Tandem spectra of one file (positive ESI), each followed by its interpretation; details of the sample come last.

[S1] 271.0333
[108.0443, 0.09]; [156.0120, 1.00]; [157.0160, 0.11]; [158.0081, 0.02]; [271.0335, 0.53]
sulfamethizole, C9H10N4O2S2, [M+H]+, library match (level 2). SMILES Cc1nnc(NS(=O)(=O)c2ccc(N)cc2)s1. Class: Benzenoids / Benzene and substituted derivatives. Retention 149 s.
Peaks:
271.0335 C9H11N4O2S2+ precursor
158.0081 C6H8NS2+
156.0120 C6H6NO2S+ (*S(=O)(=O)c1ccc(N)cc1)
108.0443 C6H6NO+

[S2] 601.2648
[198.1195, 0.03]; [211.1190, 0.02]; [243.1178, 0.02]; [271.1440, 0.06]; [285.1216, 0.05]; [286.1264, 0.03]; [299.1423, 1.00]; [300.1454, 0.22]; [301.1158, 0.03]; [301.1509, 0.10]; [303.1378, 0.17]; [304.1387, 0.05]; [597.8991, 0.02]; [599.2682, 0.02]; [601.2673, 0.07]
Composition C33H37N4O7+; not identified further. Likely class: Tetrapyrroles and derivatives. Estimated probability 0.95. Retention 217 s.
Peaks:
601.2673 C33H37N4O7+ precursor
303.1378 C21H19O2+
299.1423 C22H19O+
285.1216 C16H17N2O3+

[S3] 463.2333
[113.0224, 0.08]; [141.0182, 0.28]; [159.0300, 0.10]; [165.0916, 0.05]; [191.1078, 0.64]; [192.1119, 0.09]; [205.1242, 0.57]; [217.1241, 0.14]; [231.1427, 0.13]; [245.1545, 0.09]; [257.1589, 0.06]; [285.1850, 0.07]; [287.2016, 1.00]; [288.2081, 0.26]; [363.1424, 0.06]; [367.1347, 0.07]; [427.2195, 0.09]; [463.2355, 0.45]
Composition C25H35O8+; not identified further. Estimated probability 0.98. Retention 227 s.
Peaks:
463.2355 C25H35O8+ precursor
367.1347 C18H23O8+
363.1424 C19H23O7+
287.2016 C19H27O2+
285.1850 C19H25O2+
245.1545 C16H21O2+
191.1078 C12H15O2+
165.0916 C10H13O2+
141.0182 C6H5O4+
113.0224 C5H5O3+

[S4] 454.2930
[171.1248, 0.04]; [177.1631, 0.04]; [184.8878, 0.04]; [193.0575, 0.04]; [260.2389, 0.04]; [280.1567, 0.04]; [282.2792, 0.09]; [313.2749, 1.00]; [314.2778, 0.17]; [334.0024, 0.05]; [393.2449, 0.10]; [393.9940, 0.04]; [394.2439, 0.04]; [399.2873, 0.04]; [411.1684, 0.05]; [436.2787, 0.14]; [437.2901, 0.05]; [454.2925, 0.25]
[M+H]+ of LPE 16:0, C21H44NO7P (rule-based lipid annotation). Retention 260 s.
Peaks:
454.2925 C21H45NO7P+ precursor
436.2787 C21H43NO6P+
313.2749 C19H37O3+
282.2792 C18H36NO+
177.1631 C13H21+

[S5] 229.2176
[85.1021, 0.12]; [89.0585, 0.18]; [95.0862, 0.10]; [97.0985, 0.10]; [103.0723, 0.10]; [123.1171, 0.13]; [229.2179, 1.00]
Composition C14H29O2+; not identified further. Likely class: Fatty Acyls. Estimated probability 0.99. Retention 304 s.
Peaks:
229.2179 C14H29O2+ precursor
123.1171 C9H15+
95.0862 C7H11+
85.1021 C6H13+

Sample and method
Organism: Homo sapiens
MS platform: maXis
Study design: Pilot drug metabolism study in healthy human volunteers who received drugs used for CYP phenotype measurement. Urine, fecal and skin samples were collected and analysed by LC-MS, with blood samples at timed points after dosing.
Data set: DrugMetabolism
